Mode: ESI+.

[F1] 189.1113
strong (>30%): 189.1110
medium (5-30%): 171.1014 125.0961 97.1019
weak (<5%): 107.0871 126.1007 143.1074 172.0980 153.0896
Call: Neutral formula C9H16O4 ([M+H]+); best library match Azelaic acid, SMILES O=C(O)CCCCCCCC(=O)O. Shorthand FA 9:1;O2. Compound class: Lipids and lipid-like molecules > Fatty Acyls. It comes off at 3.1 min.

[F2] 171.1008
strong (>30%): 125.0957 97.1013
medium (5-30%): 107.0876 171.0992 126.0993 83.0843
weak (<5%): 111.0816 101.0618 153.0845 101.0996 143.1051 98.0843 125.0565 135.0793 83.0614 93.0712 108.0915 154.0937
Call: Ion formula C9H15O3+; adduct and structure open. It comes off at 3.1 min.

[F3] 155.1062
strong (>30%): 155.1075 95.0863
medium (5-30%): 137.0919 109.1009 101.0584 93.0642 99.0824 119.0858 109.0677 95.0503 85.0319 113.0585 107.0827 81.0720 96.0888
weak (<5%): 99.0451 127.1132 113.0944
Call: Ion formula C9H15O2+; adduct and structure open. It comes off at 3.5 min.
Candidates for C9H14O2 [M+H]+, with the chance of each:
  Octahydrocoumarin, trans-(-)-, O=C1CCC2CCCCC2O1, p=7%
  5-pentyl-3H-furan-2-one, CCCCCC1=CCC(=O)O1, p=6%
  4-methyl-4-prop-1-en-2-yloxan-2-one, C=C(C)C1(C)CCOC(=O)C1, p=3%
  not listed, p=84%

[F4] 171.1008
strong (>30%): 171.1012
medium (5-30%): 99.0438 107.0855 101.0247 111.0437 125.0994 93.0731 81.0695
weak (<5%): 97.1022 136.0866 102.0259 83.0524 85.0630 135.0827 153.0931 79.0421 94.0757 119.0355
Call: C9H15O3+; most likely C9H14O3 as [M+H]+. No structure assigned. It comes off at 4.0 min.

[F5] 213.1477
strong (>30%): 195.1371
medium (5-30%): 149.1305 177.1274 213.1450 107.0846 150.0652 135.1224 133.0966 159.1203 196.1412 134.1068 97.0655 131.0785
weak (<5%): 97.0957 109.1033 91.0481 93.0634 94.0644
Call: C12H21O3+; most likely C12H20O3 as [M+H]+. No structure assigned. It comes off at 4.2 min.

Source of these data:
Source: Homo sapiens
Mass spectrometer: maXis
Study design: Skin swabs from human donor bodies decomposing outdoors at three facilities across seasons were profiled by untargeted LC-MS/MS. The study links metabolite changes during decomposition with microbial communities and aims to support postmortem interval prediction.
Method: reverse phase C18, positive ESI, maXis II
Extract: 80% methanol
Treatment: decomposition of donor body outdoors
Material: skin swab
Clinical group: deceased
Study: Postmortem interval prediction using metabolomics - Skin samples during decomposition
